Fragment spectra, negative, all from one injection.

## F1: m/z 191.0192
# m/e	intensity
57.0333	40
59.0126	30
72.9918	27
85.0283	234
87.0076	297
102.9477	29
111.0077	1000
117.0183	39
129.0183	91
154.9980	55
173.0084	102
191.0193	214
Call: Citric acid, C6H8O7, [M-H]-, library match (level 2). SMILES O=C(O)CC(O)(CC(=O)O)C(=O)O. Retention time: 555 s. Energy setting: 30.
Annotated peaks: 191.0193 C6H7O7- (precursor); 173.0084 C6H5O6-; 129.0183 C5H5O4-; 111.0077 C5H3O3-; 87.0076 C3H3O3-; 85.0283 C4H5O2-; 57.0333 C3H5O-

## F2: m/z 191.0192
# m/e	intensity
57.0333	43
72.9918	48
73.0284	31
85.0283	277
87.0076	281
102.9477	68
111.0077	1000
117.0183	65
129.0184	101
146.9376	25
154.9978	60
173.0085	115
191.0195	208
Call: C6H8O7, seen as [M-H]-. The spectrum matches Citric acid, O=C(O)CC(O)(CC(=O)O)C(=O)O (MSI level 2). Retention time: 565 s. Energy setting: 30.
Annotated peaks: 191.0195 C6H7O7- (precursor); 173.0085 C6H5O6-; 129.0184 C5H5O4-; 111.0077 C5H3O3-; 87.0076 C3H3O3-; 85.0283 C4H5O2-; 57.0333 C3H5O-

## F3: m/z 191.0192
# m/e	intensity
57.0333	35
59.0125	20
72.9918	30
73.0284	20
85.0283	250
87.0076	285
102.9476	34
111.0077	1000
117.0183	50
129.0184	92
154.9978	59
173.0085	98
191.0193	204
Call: Putatively Citric acid (C6H8O7, [M-H]-): O=C(O)CC(O)(CC(=O)O)C(=O)O. Retention time: 558 s. Energy setting: 30.
Annotated peaks: 191.0193 C6H7O7- (precursor); 173.0085 C6H5O6-; 129.0184 C5H5O4-; 111.0077 C5H3O3-; 87.0076 C3H3O3-; 85.0283 C4H5O2-; 57.0333 C3H5O-

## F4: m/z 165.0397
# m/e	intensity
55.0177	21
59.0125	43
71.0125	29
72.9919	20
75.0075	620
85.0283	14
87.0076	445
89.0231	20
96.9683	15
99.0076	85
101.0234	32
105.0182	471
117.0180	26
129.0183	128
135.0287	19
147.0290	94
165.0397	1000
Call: Ion formula C5H9O6-; adduct and structure open. Retention time: 563 s. Energy setting: 30.
Annotated peaks: 165.0397 C5H9O6- (precursor); 147.0290 C5H7O5-; 129.0183 C5H5O4-; 117.0180 C4H5O4-; 105.0182 C3H5O4-; 101.0234 C4H5O3-; 99.0076 C4H3O3-; 87.0076 C3H3O3-; 75.0075 C2H3O3-; 71.0125 C3H3O2-; 59.0125 C2H3O2-

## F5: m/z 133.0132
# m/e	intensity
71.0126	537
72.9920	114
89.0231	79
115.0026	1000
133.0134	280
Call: Ion formula C4H5O5-; adduct and structure open. Retention time: 565 s. Energy setting: 30.
Annotated peaks: 133.0134 C4H5O5- (precursor); 115.0026 C4H3O4-; 89.0231 C3H5O3-; 72.9920 C2HO3-; 71.0126 C3H3O2-

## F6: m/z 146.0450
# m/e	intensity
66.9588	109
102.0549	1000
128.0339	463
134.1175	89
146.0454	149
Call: C5H8NO4-; most likely C5H9NO4 as [M-H]-. No structure assigned. Retention time: 559 s. Energy setting: 30.
Possible structures for C5H9NO4 [M-H]- (probability): glutamic acid, NC(CCC(=O)O)C(=O)O, p=7%; threo-beta-Methylaspartic acid, CC(C(=O)O)C(N)C(=O)O, p=3%; not listed, p=90%
Annotated peaks: 146.0454 C5H8NO4- (precursor); 128.0339 C5H6NO3-; 102.0549 C4H8NO2-

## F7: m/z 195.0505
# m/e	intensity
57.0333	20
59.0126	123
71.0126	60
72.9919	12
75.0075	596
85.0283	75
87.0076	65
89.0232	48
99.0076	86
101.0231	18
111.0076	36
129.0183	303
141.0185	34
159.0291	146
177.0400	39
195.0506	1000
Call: C6H12O7, [M-H]-: Gluconic acid or an isomer (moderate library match). O=C(O)C(O)C(O)C(O)C(O)CO. Retention time: 565 s. Energy setting: 30.
Annotated peaks: 195.0506 C6H11O7- (precursor); 177.0400 C6H9O6-; 159.0291 C6H7O5-; 141.0185 C6H5O4-; 129.0183 C5H5O4-; 111.0076 C5H3O3-; 101.0231 C4H5O3-; 99.0076 C4H3O3-; 89.0232 C3H5O3-; 87.0076 C3H3O3-; 85.0283 C4H5O2-; 75.0075 C2H3O3-; 72.9919 C2HO3-; 71.0126 C3H3O2-; 59.0126 C2H3O2-; 57.0333 C3H5O-

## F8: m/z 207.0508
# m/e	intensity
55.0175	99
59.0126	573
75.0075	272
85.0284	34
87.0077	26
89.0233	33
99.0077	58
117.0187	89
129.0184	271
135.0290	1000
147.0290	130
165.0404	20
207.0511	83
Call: Ion formula C7H11O7-; adduct and structure open. Retention time: 561 s. Energy setting: 30.
Annotated peaks: 207.0511 C7H11O7- (precursor); 147.0290 C5H7O5-; 135.0290 C4H7O5-; 129.0184 C5H5O4-; 117.0187 C4H5O4-; 99.0077 C4H3O3-; 75.0075 C2H3O3-; 59.0126 C2H3O2-; 55.0175 C3H3O-

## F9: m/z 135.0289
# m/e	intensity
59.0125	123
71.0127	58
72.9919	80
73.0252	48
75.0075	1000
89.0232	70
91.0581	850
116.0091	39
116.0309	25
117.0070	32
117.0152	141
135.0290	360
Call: Threonic acid, C4H8O5, [M-H]-, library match (level 2). SMILES O=C(O)C(O)C(O)CO. Retention time: 554 s. Energy setting: 30.
Annotated peaks: 135.0290 C4H7O5- (precursor); 89.0232 C3H5O3-; 75.0075 C2H3O3-; 72.9919 C2HO3-; 71.0127 C3H3O2-; 59.0125 C2H3O2- acetate or sugar cross-ring ion

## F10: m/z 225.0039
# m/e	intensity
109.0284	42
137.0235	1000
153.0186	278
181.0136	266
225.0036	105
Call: C9H5O7-; most likely C9H6O7 as [M-H]-. No structure assigned. Retention time: 555 s. Energy setting: 30.
Possible structures for C9H6O7 [M-H]- (probability): O=C(O)c1cc(O)c(O)c(=O)cc1C(=O)O (in silico), p=9%; 2,4-dihydroxy-5-oxalobenzoic acid, O=C(O)C(=O)c1cc(C(=O)O)c(O)cc1O, p=5%; 5-hydroxybenzene-1,2,3-tricarboxylic acid, O=C(O)c1cc(O)cc(C(=O)O)c1C(=O)O, p=3%; not listed, p=83%
Annotated peaks: 225.0036 C9H5O7- (precursor); 181.0136 C8H5O5-; 153.0186 C7H5O4-; 137.0235 C7H5O3-; 109.0284 C6H5O2-

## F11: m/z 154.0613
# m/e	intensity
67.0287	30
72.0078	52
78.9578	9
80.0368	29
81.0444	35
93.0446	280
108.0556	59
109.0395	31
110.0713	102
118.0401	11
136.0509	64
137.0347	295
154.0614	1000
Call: [M-H]-, C6H9N3O2, c1nc[nH]c1CC(N)C(=O)O, histidine [level 2]. Retention time: 556 s. Energy setting: 30.
Annotated peaks: 154.0614 C6H8N3O2- (precursor); 137.0347 C6H5N2O2-; 136.0509 C6H6N3O-; 118.0401 C6H4N3-; 110.0713 C5H8N3-; 109.0395 C5H5N2O-; 108.0556 C5H6N3-; 93.0446 C5H5N2-; 81.0444 C4H5N2- from *Cc1cnc[nH]1; 72.0078 C2H2NO2-; 67.0287 C3H3N2-

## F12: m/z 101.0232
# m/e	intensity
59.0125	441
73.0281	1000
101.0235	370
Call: Ion formula C4H5O3-; adduct and structure open. Retention time: 563 s. Energy setting: 30.
Annotated peaks: 101.0235 C4H5O3- (precursor); 73.0281 C3H5O2-; 59.0125 C2H3O2-

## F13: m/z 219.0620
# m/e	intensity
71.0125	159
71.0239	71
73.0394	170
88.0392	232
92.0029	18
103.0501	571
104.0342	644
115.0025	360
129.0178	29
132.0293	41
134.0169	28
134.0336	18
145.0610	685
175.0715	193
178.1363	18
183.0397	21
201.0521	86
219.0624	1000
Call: Unknown. Retention time: 560 s. Energy setting: 30.

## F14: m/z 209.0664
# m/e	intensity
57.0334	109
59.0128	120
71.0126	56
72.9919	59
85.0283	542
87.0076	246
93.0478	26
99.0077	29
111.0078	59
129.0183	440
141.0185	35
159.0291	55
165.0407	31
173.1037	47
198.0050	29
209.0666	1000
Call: Ion formula C7H13O7-; adduct and structure open. Retention time: 564 s. Energy setting: 30.
Annotated peaks: 209.0666 C7H13O7- (precursor); 159.0291 C6H7O5-; 141.0185 C6H5O4-; 129.0183 C5H5O4-; 111.0078 C5H3O3-; 99.0077 C4H3O3-; 87.0076 C3H3O3-; 85.0283 C4H5O2-; 72.9919 C2HO3-; 71.0126 C3H3O2-; 59.0128 C2H3O2-; 57.0334 C3H5O-

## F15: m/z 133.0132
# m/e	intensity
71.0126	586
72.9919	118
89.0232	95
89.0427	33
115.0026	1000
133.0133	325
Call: Ion formula C4H5O5-; adduct and structure open. Retention time: 555 s. Energy setting: 30.
Annotated peaks: 133.0133 C4H5O5- (precursor); 115.0026 C4H3O4-; 89.0232 C3H5O3-; 72.9919 C2HO3-; 71.0126 C3H3O2-

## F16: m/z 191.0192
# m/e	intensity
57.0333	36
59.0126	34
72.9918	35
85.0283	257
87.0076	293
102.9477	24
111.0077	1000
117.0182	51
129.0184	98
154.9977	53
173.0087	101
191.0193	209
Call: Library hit: Citric acid; C6H8O7; [M-H]-; O=C(O)CC(O)(CC(=O)O)C(=O)O. Retention time: 562 s. Energy setting: 30.
Annotated peaks: 191.0193 C6H7O7- (precursor); 173.0087 C6H5O6-; 129.0184 C5H5O4-; 111.0077 C5H3O3-; 87.0076 C3H3O3-; 85.0283 C4H5O2-; 57.0333 C3H5O-

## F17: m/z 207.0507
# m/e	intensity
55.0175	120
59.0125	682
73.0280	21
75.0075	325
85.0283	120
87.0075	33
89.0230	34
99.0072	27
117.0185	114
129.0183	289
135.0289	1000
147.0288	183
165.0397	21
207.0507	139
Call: Ion formula C7H11O7-; adduct and structure open. Retention time: 557 s. Energy setting: 30.
Annotated peaks: 207.0507 C7H11O7- (precursor); 147.0288 C5H7O5-; 135.0289 C4H7O5-; 129.0183 C5H5O4-; 117.0185 C4H5O4-; 85.0283 C4H5O2-; 75.0075 C2H3O3-; 59.0125 C2H3O2-; 55.0175 C3H3O-

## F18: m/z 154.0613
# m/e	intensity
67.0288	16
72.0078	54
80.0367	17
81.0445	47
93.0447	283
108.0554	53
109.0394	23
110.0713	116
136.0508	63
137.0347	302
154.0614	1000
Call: Putatively histidine (C6H9N3O2, [M-H]-): NC(Cc1cnc[nH]1)C(=O)O. Retention time: 563 s. Energy setting: 30.
Annotated peaks: 154.0614 C6H8N3O2- (precursor); 137.0347 C6H5N2O2-; 136.0508 C6H6N3O-; 110.0713 C5H8N3-; 109.0394 C5H5N2O-; 108.0554 C5H6N3-; 93.0447 C5H5N2-; 81.0445 C4H5N2- from *Cc1cnc[nH]1; 72.0078 C2H2NO2-; 67.0288 C3H3N2-

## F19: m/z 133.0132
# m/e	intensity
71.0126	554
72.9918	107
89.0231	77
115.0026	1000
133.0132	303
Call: Ion formula C4H5O5-; adduct and structure open. Retention time: 558 s. Energy setting: 30.
Annotated peaks: 133.0132 C4H5O5- (precursor); 115.0026 C4H3O4-; 89.0231 C3H5O3-; 72.9918 C2HO3-; 71.0126 C3H3O2-

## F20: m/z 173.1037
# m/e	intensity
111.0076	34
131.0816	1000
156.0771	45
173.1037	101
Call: Best structure, with high confidence: Arginine, NC(N)=NCCCC(N)C(=O)O (C6H14N4O2, [M-H]-). Retention time: 563 s. Energy setting: 30.
Possible structures for C6H14N4O2 [M-H]- (probability): Arginine, NC(N)=NCCCC(N)C(=O)O, p=92%; not listed, p=8%
Annotated peaks: 173.1037 C6H13N4O2- (precursor); 156.0771 C6H10N3O2-; 131.0816 C5H11N2O2-

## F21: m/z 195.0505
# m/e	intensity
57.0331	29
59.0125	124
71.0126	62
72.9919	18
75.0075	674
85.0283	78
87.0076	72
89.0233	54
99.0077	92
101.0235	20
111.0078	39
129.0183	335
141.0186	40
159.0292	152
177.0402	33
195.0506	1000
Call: [M-H]- of C6H12O7. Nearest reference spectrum Gluconic acid, O=C(O)C(O)C(O)C(O)C(O)CO; the fit is partial, so an isomer is as likely. Retention time: 561 s. Energy setting: 30.
Annotated peaks: 195.0506 C6H11O7- (precursor); 177.0402 C6H9O6-; 159.0292 C6H7O5-; 141.0186 C6H5O4-; 129.0183 C5H5O4-; 111.0078 C5H3O3-; 101.0235 C4H5O3-; 99.0077 C4H3O3-; 89.0233 C3H5O3-; 87.0076 C3H3O3-; 85.0283 C4H5O2-; 75.0075 C2H3O3-; 72.9919 C2HO3-; 71.0126 C3H3O2-; 59.0125 C2H3O2-; 57.0331 C3H5O-

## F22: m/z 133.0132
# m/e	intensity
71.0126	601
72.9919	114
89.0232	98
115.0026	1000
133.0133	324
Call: Ion formula C4H5O5-; adduct and structure open. Retention time: 561 s. Energy setting: 30.
Annotated peaks: 133.0133 C4H5O5- (precursor); 115.0026 C4H3O4-; 89.0232 C3H5O3-; 72.9919 C2HO3-; 71.0126 C3H3O2-

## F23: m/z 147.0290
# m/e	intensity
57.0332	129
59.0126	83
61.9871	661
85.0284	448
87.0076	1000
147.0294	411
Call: Ion formula C5H7O5-; adduct and structure open. Retention time: 562 s. Energy setting: 30.
Annotated peaks: 147.0294 C5H7O5- (precursor); 87.0076 C3H3O3-; 85.0284 C4H5O2-; 59.0126 C2H3O2-; 57.0332 C3H5O-

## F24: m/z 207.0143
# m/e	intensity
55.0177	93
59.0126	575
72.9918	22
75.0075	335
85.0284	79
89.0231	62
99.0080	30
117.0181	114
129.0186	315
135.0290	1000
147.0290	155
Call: C6H7O8-; most likely C6H8O8 as [M-H]-. No structure assigned. Retention time: 563 s. Energy setting: 30.
Possible structures for C6H8O8 [M-H]- (probability): 3,4-dihydroxy-2-oxalooxybutanoic acid, O=C(O)C(=O)OC(C(=O)O)C(O)CO, p=29%; not listed, p=71%
Annotated peaks: 135.0290 C4H7O5-; 129.0186 C5H5O4-; 117.0181 C4H5O4-; 89.0231 C3H5O3-; 85.0284 C4H5O2-; 75.0075 C2H3O3-; 59.0126 C2H3O2-; 55.0177 C3H3O-

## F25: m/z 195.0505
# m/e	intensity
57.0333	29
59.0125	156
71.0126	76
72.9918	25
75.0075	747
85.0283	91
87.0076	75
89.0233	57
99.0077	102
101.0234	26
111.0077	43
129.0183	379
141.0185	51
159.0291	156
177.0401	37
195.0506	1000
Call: [M-H]- of C6H12O7. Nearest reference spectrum Gluconic acid, O=C(O)C(O)C(O)C(O)C(O)CO; the fit is partial, so an isomer is as likely. Retention time: 556 s. Energy setting: 30.
Annotated peaks: 195.0506 C6H11O7- (precursor); 177.0401 C6H9O6-; 159.0291 C6H7O5-; 129.0183 C5H5O4-; 101.0234 C4H5O3-; 99.0077 C4H3O3-; 89.0233 C3H5O3-; 87.0076 C3H3O3-; 85.0283 C4H5O2-; 75.0075 C2H3O3-; 72.9918 C2HO3-; 71.0126 C3H3O2-; 59.0125 C2H3O2-; 57.0333 C3H5O-

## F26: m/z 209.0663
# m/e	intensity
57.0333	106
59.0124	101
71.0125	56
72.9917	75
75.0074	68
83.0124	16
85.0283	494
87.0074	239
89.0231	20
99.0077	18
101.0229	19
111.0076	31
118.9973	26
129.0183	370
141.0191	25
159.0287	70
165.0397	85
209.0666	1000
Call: Ion formula C7H13O7-; adduct and structure open. Retention time: 557 s. Energy setting: 30.
Annotated peaks: 209.0666 C7H13O7- (precursor); 165.0397 C5H9O6-; 159.0287 C6H7O5-; 141.0191 C6H5O4-; 129.0183 C5H5O4-; 118.9973 C3H3O5-; 111.0076 C5H3O3-; 87.0074 C3H3O3-; 85.0283 C4H5O2-; 75.0074 C2H3O3-; 72.9917 C2HO3-; 71.0125 C3H3O2-; 59.0124 C2H3O2-; 57.0333 C3H5O-

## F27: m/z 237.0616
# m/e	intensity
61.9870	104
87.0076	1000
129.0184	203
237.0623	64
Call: Ion formula C8H13O8-; adduct and structure open. Retention time: 565 s. Energy setting: 30.
Annotated peaks: 129.0184 C5H5O4-; 87.0076 C3H3O3-

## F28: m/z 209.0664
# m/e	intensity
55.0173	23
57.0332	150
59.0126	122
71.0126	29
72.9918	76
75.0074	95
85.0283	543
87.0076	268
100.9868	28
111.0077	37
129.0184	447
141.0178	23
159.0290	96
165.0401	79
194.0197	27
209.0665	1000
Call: Ion formula C7H13O7-; adduct and structure open. Retention time: 560 s. Energy setting: 30.
Annotated peaks: 209.0665 C7H13O7- (precursor); 165.0401 C5H9O6-; 159.0290 C6H7O5-; 141.0178 C6H5O4-; 129.0184 C5H5O4-; 111.0077 C5H3O3-; 100.9868 C3HO4-; 87.0076 C3H3O3-; 85.0283 C4H5O2-; 75.0074 C2H3O3-; 72.9918 C2HO3-; 71.0126 C3H3O2-; 59.0126 C2H3O2-; 57.0332 C3H5O-; 55.0173 C3H3O-

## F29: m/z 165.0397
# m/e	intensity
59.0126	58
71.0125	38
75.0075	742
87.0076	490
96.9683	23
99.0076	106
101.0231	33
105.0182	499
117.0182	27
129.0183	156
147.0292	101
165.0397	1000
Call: Ion formula C5H9O6-; adduct and structure open. Retention time: 560 s. Energy setting: 30.
Annotated peaks: 165.0397 C5H9O6- (precursor); 147.0292 C5H7O5-; 129.0183 C5H5O4-; 105.0182 C3H5O4-; 101.0231 C4H5O3-; 99.0076 C4H3O3-; 87.0076 C3H3O3-; 75.0075 C2H3O3-; 71.0125 C3H3O2-; 59.0126 C2H3O2-

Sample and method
Sample origin: Arabidopsis thaliana
MS platform: Thermo Q Exactive HF hybrid Orbitrap
Sample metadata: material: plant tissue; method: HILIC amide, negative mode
Project: Arabidopsis Nit1 knockout metabolomics
